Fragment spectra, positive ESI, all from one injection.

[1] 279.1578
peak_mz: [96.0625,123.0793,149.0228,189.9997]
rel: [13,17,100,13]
label: [null,"C8H11O+","C8H5O3+",null]
Interpretation: C16H23O4+; most likely C16H22O4 as [M+H]+. No structure assigned. Likely class: Benzene and substituted derivatives. Retention time: 64 s.
Structure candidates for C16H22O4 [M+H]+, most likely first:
  Dibutyl phthalate, CCCCOC(=O)c1ccccc1C(=O)OCCCC: 0.30
  Diisobutyl phthalate, CC(C)COC(=O)c1ccccc1C(=O)OCC(C)C: 0.08
  Octyl hydrogen phthalate, CCCCCCCCOC(=O)c1ccccc1C(=O)O: 0.07
  other: 0.55

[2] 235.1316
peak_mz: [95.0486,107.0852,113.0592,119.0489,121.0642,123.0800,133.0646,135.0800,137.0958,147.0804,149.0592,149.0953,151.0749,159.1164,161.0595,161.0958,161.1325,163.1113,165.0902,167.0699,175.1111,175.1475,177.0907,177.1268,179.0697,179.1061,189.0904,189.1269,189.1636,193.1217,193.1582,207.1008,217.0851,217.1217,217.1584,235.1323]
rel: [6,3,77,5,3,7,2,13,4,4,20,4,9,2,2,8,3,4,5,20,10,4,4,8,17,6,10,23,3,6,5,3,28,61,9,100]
label: ["C6H7O+",null,"C6H9O2+","C8H7O+",null,"C8H11O+",null,"C9H11O+","C9H13O+ (C5H6O2 lost)","C10H11O+ (C4H8O2 lost)","C9H9O2+ (C5H10O lost)","C10H13O+ (C4H6O2 lost)","C9H11O2+ (C5H8O lost)",null,null,"C11H13O+ (C3H6O2 lost)",null,"C11H15O+ (C3H4O2 lost)","C10H13O2+ (C4H6O lost)","C9H11O3+ (C5H8 lost)","C12H15O+ (C2H4O2 lost)",null,"C11H13O2+ (C3H6O lost)","C12H17O+ (C2H2O2 lost)","C10H11O3+ (C4H8 lost)","C11H15O2+ (C3H4O lost)","C12H13O2+ (C2H6O lost)","C13H17O+ (CH2O2 lost)",null,"C12H17O2+ (C2H2O lost)",null,null,null,"C14H17O2+ (H2O lost)",null,"precursor"]
Interpretation: C14H19O3+; most likely C14H18O3 as [M+H]+. No structure assigned. Retention time: 223 s.

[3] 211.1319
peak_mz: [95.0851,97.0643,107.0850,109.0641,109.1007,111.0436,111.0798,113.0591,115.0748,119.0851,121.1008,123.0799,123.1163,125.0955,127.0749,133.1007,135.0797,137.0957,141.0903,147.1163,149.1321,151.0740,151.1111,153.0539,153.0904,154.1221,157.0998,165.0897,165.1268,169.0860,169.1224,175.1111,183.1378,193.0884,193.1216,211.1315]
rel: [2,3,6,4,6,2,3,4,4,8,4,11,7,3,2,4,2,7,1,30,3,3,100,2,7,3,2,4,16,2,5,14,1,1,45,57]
label: [null,null,"C8H11+",null,"C8H13+",null,null,null,"C6H11O2+ (C6H8O lost)","C9H11+ (C3H8O3 lost)","C9H13+ (C3H6O3 lost)","C8H11O+ (C4H8O2 lost)","C9H15+ (C3H4O3 lost)",null,null,null,null,"C9H13O+ (C3H6O2 lost)",null,"C11H15+ (CH2O2 + H2O lost)",null,null,"C10H15O+ (C2H4O2 lost)",null,"C9H13O2+ (C3H6O lost)",null,null,null,"C11H17O+ (CH2O2 lost)",null,"C10H17O2+ (C2H2O lost)","C12H15O+ (2 H2O lost)",null,null,"C12H17O2+ (H2O lost)","precursor"]
Interpretation: C12H19O3+; most likely C12H18O3 as [M+H]+. No structure assigned. Retention time: 276 s.

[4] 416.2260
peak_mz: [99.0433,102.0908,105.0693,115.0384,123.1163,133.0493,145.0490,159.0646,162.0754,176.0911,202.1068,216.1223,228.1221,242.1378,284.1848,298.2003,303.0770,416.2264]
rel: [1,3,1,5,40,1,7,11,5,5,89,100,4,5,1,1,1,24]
label: [null,null,null,"C5H7O3+","C9H15+",null,"C6H9O4+","C7H11O4+","C6H12NO4+","C7H14NO4+","C9H16NO4+","C10H18NO4+","C11H18NO4+","C12H20NO4+",null,null,null,"precursor"]
Interpretation: C20H34NO8+; most likely C20H33NO8 as [M+H]+. No structure assigned. Retention time: 169 s.
Structure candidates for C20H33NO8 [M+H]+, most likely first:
  COC(=O)CCC(=O)OCCN1C(C)(C)CC(OC(=O)CCC(=O)O)CC1(C)C (in silico): 0.17
  other: 0.83

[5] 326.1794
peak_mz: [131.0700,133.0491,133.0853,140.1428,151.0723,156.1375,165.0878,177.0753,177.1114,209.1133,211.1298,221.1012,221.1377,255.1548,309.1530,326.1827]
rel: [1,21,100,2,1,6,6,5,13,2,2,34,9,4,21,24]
label: [null,"C5H9O4+","C6H13O3+",null,null,"C9H18NO+",null,"C7H13O5+","C8H17O4+",null,null,"C9H17O6+","C10H21O5+",null,"C13H25O8+ (NH3 lost)","precursor"]
Interpretation: Ion formula C13H28NO8+; adduct and structure open. Retention time: 271 s.

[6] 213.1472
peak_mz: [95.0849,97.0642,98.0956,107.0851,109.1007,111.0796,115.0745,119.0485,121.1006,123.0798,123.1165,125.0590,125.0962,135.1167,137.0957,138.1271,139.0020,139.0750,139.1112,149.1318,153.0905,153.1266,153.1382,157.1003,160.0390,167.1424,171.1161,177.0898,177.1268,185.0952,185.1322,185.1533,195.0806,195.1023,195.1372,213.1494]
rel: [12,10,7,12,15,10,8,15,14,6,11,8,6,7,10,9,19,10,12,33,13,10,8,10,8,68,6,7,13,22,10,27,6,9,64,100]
label: ["C7H11+","C6H9O+",null,"C8H11+","C8H13+","C7H11O+","C6H11O2+ (C6H10O lost)",null,"C9H13+ (C3H8O3 lost)","C8H11O+ (C4H10O2 lost)","C9H15+ (C3H6O3 lost)","C7H9O2+ (C5H12O lost)","C8H13O+ (C4H8O2 lost)","C10H15+ (C2H6O3 lost)","C9H13O+ (C3H8O2 lost)",null,null,"C8H11O2+ (C4H10O lost)","C9H15O+ (C3H6O2 lost)","C11H17+ (CH2O2 + H2O lost)","C9H13O2+ (C3H8O lost)","C10H17O+ (C2H4O2 lost)",null,null,null,"C11H19O+ (CH2O2 lost)",null,null,"C12H17O+ (2 H2O lost)",null,null,"C11H21O2+ (CO lost)",null,null,"C12H19O2+ (H2O lost)","precursor"]
Interpretation: Ion formula C12H21O3+; adduct and structure open. Retention time: 334 s.

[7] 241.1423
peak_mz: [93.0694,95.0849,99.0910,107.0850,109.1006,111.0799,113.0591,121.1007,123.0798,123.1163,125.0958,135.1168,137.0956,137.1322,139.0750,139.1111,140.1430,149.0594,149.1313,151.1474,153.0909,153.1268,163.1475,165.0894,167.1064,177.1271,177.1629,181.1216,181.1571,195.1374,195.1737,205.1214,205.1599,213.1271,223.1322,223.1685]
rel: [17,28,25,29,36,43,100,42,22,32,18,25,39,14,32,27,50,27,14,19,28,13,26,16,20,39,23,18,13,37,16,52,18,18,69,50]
label: ["C7H9+","C7H11+",null,"C8H11+","C8H13+","C7H11O+","C6H9O2+","C9H13+","C8H11O+","C9H15+","C8H13O+","C10H15+","C9H13O+","C10H17+","C8H11O2+","C9H15O+",null,null,"C11H17+ (C2H4O4 lost)","C11H19+ (C2H2O4 lost)","C9H13O2+ (C4H8O2 lost)","C10H17O+ (C3H4O3 lost)","C12H19+ (CH2O4 lost)","C10H13O2+ (C3H8O2 lost)","C10H15O2+ (C3H6O2 lost)","C12H17O+ (CH2O2 + H2O lost)",null,"C11H17O2+ (C2H4O2 lost)",null,"C12H19O2+ (CH2O2 lost)",null,"C13H17O2+ (2 H2O lost)",null,null,"C13H19O3+ (H2O lost)",null]
Interpretation: C13H21O4+; most likely C13H20O4 as [M+H]+. No structure assigned. Retention time: 357 s.

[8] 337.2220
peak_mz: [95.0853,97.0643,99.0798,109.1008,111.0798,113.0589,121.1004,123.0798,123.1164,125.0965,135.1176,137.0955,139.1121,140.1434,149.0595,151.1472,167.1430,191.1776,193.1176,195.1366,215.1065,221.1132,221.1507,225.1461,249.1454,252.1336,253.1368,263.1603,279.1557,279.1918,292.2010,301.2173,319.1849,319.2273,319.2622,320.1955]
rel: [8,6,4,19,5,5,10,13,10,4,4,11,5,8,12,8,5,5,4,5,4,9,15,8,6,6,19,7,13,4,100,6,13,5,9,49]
label: ["C7H11+","C6H9O+","C6H11O+","C8H13+","C7H11O+","C6H9O2+","C9H13+","C8H11O+","C9H15+","C8H13O+",null,"C9H13O+","C9H15O+","C9H18N+","C9H9O2+","C11H19+","C11H19O+",null,null,"C12H19O2+","C14H15O2+",null,"C12H19N3O+•",null,null,"C12H18N3O3+ (C5H11N lost)",null,null,"C14H21N3O3+•",null,"C16H26N3O2+ (CH3NO lost)",null,null,null,null,"C17H26N3O3+ (NH3 lost)"]
Interpretation: C17H29N4O3+ fits the precursor and fragments; [M+H]+ of C17H28N4O3. Structure not assigned. Retention time: 379 s.

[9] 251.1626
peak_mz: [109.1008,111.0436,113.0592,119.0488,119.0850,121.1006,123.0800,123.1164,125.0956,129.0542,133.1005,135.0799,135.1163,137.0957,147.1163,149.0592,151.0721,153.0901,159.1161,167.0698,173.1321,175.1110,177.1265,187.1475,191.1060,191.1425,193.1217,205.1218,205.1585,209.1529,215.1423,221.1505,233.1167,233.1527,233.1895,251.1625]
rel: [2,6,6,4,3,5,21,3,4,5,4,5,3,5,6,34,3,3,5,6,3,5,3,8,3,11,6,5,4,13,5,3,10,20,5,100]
label: ["C8H13+","C6H7O2+","C6H9O2+","C8H7O+","C9H11+","C9H13+","C8H11O+","C9H15+","C8H13O+","C6H9O3+","C10H13+","C9H11O+","C10H15+","C9H13O+","C11H15+","C9H9O2+",null,"C9H13O2+ (C6H10O lost)","C12H15+ (C3H8O3 lost)","C9H11O3+ (C6H12 lost)","C13H17+ (C2H6O3 lost)","C12H15O+ (C3H8O2 lost)","C12H17O+ (C3H6O2 lost)","C14H19+ (CH2O2 + H2O lost)","C12H15O2+ (C3H8O lost)","C13H19O+ (C2H4O2 lost)","C12H17O2+ (C3H6O lost)","C13H17O2+ (C2H6O lost)","C14H21O+ (CH2O2 lost)","C13H21O2+ (C2H2O lost)","C15H19O+ (2 H2O lost)",null,null,"C15H21O2+ (H2O lost)",null,"precursor"]
Interpretation: Ion formula C15H23O3+; adduct and structure open. Retention time: 361 s.

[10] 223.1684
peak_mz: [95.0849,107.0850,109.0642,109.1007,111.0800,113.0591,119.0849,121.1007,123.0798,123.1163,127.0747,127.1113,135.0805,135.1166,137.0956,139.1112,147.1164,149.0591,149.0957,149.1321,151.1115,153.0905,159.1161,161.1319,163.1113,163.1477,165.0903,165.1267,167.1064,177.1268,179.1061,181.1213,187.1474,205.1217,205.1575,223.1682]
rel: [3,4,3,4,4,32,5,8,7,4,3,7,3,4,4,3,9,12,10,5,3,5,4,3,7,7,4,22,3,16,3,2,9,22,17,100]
label: ["C7H11+","C8H11+","C7H9O+","C8H13+","C7H11O+","C6H9O2+","C9H11+","C9H13+","C8H11O+","C9H15+","C7H11O2+ (C7H12 lost)","C8H15O+ (C6H8O lost)","C9H11O+ (C5H12O lost)","C10H15+ (C4H8O2 lost)","C9H13O+ (C5H10O lost)","C9H15O+ (C5H8O lost)","C11H15+ (C3H8O2 lost)",null,"C10H13O+ (C4H10O lost)","C11H17+ (C3H6O2 lost)","C10H15O+ (C4H8O lost)","C9H13O2+ (C5H10 lost)","C12H15+ (C2H8O2 lost)","C12H17+ (C2H6O2 lost)","C11H15O+ (C3H8O lost)","C12H19+ (C2H4O2 lost)","C10H13O2+ (C4H10 lost)","C11H17O+ (C3H6O lost)","C10H15O2+ (C4H8 lost)","C12H17O+ (C2H6O lost)","C11H15O2+ (C3H8 lost)","C11H17O2+ (C3H6 lost)","C14H19+ (2 H2O lost)",null,"C14H21O+ (H2O lost)","precursor"]
Interpretation: C14H23O2+; most likely C14H22O2 as [M+H]+. No structure assigned. Retention time: 357 s.

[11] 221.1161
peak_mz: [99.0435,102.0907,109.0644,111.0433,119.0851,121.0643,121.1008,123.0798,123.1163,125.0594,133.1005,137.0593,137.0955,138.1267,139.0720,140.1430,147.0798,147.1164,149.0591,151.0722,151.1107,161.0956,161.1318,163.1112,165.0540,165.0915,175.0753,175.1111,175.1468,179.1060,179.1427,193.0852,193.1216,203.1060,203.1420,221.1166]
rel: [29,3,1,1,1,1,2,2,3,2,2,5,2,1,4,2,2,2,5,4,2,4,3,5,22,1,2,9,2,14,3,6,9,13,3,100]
label: ["C5H7O2+",null,"C7H9O+","C6H7O2+","C9H11+","C8H9O+","C9H13+","C8H11O+ (C5H6O2 lost)","C9H15+ (C4H2O3 lost)","C7H9O2+ (C6H8O lost)","C10H13+ (C3H4O3 lost)","C8H9O2+ (C5H8O lost)","C9H13O+ (C4H4O2 lost)",null,null,null,"C10H11O+ (C3H6O2 lost)","C11H15+ (C2H2O3 lost)","C9H9O2+ (C4H8O lost)",null,"C10H15O+ (C3H2O2 lost)","C11H13O+ (C2H4O2 lost)",null,"C11H15O+ (C2H2O2 lost)","C9H9O3+ (C4H8 lost)",null,"C11H11O2+ (C2H6O lost)","C12H15O+ (CH2O2 lost)",null,"C11H15O2+ (C2H2O lost)",null,"C11H13O3+ (C2H4 lost)","C12H17O2+ (CO lost)","C13H15O2+ (H2O lost)",null,"precursor"]
Interpretation: Ion formula C13H17O3+; adduct and structure open. Retention time: 302 s.

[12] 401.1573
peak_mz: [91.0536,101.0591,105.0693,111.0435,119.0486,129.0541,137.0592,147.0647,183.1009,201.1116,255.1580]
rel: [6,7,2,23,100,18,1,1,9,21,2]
label: ["C7H7+","C5H9O2+",null,"C6H7O2+","C8H7O+","C6H9O3+",null,null,"C10H15O3+","C10H17O4+",null]
Interpretation: Best ion formula, uncertain: C22H25O7+. Retention time: 375 s.

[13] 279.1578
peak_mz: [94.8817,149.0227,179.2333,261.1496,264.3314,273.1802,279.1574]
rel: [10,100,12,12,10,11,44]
label: [null,"C8H5O3+",null,null,null,null,"precursor"]
Interpretation: C16H23O4+; most likely C16H22O4 as [M+H]+. No structure assigned. Likely class: Benzene and substituted derivatives. Retention time: 128 s.
Structure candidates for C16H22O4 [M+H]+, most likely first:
  Octyl hydrogen phthalate, CCCCCCCCOC(=O)c1ccccc1C(=O)O: 0.30
  Diisobutyl phthalate, CC(C)COC(=O)c1ccccc1C(=O)OCC(C)C: 0.06
  Dibutyl phthalate, CCCCOC(=O)c1ccccc1C(=O)OCCCC: 0.05
  2-Methyl butyl propyl phthalate, CCCOC(=O)c1ccccc1C(=O)OCC(C)CC: 0.03
  other: 0.56

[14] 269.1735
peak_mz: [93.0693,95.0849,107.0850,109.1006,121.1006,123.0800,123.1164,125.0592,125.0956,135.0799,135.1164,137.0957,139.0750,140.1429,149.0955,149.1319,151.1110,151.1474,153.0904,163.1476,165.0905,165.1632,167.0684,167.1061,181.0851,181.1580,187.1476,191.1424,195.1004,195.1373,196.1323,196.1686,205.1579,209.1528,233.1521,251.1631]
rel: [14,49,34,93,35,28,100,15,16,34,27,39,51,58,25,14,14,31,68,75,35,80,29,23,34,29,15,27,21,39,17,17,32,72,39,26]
label: ["C7H9+","C7H11+","C8H11+","C8H13+","C9H13+","C8H11O+","C9H15+","C7H9O2+","C8H13O+","C9H11O+","C10H15+","C9H13O+","C8H11O2+",null,"C10H13O+","C11H17+","C10H15O+","C11H19+","C9H13O2+","C12H19+","C10H13O2+","C12H21+",null,"C10H15O2+","C10H13O3+ (C5H12O lost)","C12H21O+ (C3H4O3 lost)","C14H19+ (CH6O4 lost)","C13H19O+ (C2H6O3 lost)","C11H15O3+ (C4H10O lost)","C12H19O2+ (C3H6O2 lost)",null,null,"C14H21O+ (CH2O2 + H2O lost)","C13H21O2+ (C2H4O2 lost)","C15H21O2+ (2 H2O lost)","C15H23O3+ (H2O lost)"]
Interpretation: Ion formula C15H25O4+; adduct and structure open. Retention time: 307 s.

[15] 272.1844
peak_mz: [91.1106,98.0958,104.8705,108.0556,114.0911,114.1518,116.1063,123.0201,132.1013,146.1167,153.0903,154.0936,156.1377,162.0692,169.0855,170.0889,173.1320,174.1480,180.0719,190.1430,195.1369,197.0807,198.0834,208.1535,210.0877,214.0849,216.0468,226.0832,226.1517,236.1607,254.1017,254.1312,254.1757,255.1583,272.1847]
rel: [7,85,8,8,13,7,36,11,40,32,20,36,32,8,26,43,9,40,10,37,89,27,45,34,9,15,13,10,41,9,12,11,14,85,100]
label: [null,null,null,null,null,null,null,null,null,null,"C9H13O2+",null,"C9H18NO+",null,"C9H13O3+",null,"C13H17+ (CH9NO4 lost)","C9H20NO2+ (C5H6O2 lost)",null,"C9H20NO3+ (C5H6O lost)","C12H19O2+ (C2H7NO2 lost)",null,null,"C9H22NO4+ (C5H4 lost)",null,null,null,null,null,null,null,null,null,"C14H23O4+ (NH3 lost)","precursor"]
Interpretation: Ion formula C14H26NO4+; adduct and structure open. Retention time: 165 s.

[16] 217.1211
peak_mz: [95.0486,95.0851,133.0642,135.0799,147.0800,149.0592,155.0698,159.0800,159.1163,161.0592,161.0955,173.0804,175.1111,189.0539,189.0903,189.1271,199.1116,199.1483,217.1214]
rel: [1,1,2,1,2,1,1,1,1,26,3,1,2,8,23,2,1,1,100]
label: [null,"C7H11+","C9H9O+ (C5H8O lost)","C9H11O+ (C5H6O lost)","C10H11O+ (C4H6O lost)","C9H9O2+ (C5H8 lost)",null,null,null,"C10H9O2+ (C4H8 lost)","C11H13O+ (C3H4O lost)",null,"C12H15O+ (C2H2O lost)",null,"C12H13O2+ (C2H4 lost)","C13H17O+ (CO lost)",null,null,"precursor"]
Interpretation: Ion formula C14H17O2+; adduct and structure open. Retention time: 384 s.

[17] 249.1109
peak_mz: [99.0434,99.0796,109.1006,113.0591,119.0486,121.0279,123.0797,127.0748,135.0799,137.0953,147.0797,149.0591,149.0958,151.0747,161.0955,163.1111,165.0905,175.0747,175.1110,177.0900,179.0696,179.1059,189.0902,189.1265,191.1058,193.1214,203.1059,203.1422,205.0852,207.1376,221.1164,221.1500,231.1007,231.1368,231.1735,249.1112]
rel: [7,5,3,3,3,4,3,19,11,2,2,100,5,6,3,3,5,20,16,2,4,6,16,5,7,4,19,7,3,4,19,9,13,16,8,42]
label: ["C5H7O2+","C6H11O+",null,null,null,"C7H5O2+",null,"C7H11O2+","C9H11O+",null,null,"C9H9O2+","C10H13O+","C9H11O2+ (C5H6O2 lost)",null,null,"C10H13O2+ (C4H4O2 lost)","C11H11O2+ (C3H6O2 lost)","C12H15O+ (C2H2O3 lost)",null,null,"C11H15O2+ (C3H2O2 lost)","C12H13O2+ (C2H4O2 lost)",null,"C12H15O2+ (C2H2O2 lost)","C12H17O2+ (C2O2 lost)","C13H15O2+ (CH2O2 lost)",null,null,null,"C13H17O3+ (CO lost)",null,"C14H15O3+ (H2O lost)",null,null,"precursor"]
Interpretation: Ion formula C14H17O4+; adduct and structure open. Retention time: 356 s.

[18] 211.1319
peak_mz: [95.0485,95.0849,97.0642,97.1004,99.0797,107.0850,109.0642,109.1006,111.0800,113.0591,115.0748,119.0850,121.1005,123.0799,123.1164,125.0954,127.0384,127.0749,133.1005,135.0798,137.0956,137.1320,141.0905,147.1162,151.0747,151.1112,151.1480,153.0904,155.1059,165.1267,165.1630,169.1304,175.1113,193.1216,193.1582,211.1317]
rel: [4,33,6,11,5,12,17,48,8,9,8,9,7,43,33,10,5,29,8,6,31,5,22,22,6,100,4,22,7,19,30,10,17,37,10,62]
label: ["C6H7O+","C7H11+","C6H9O+","C7H13+","C6H11O+","C8H11+","C7H9O+","C8H13+","C7H11O+","C6H9O2+ (C6H10O lost)","C6H11O2+ (C6H8O lost)","C9H11+ (C3H8O3 lost)","C9H13+ (C3H6O3 lost)","C8H11O+ (C4H8O2 lost)","C9H15+ (C3H4O3 lost)","C8H13O+ (C4H6O2 lost)","C6H7O3+ (C6H12 lost)","C7H11O2+ (C5H8O lost)","C10H13+ (C2H6O3 lost)","C9H11O+ (C3H8O2 lost)","C9H13O+ (C3H6O2 lost)","C10H17+ (C2H2O3 lost)","C8H13O2+ (C4H6O lost)","C11H15+ (CH2O2 + H2O lost)","C9H11O2+ (C3H8O lost)","C10H15O+ (C2H4O2 lost)",null,"C9H13O2+ (C3H6O lost)","C9H15O2+ (C3H4O lost)","C11H17O+ (CH2O2 lost)",null,null,"C12H15O+ (2 H2O lost)","C12H17O2+ (H2O lost)",null,"precursor"]
Interpretation: Ion formula C12H19O3+; adduct and structure open. Retention time: 339 s.

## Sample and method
Organism or sample type: Homo sapiens
Acquired on: LTQ Orbitrap Velos
Material: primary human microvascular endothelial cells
Time: 48 h
Method: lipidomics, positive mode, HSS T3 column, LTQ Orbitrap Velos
Treatment: mock infection
Extract: MPLEx chloroform phase (lipids)
Data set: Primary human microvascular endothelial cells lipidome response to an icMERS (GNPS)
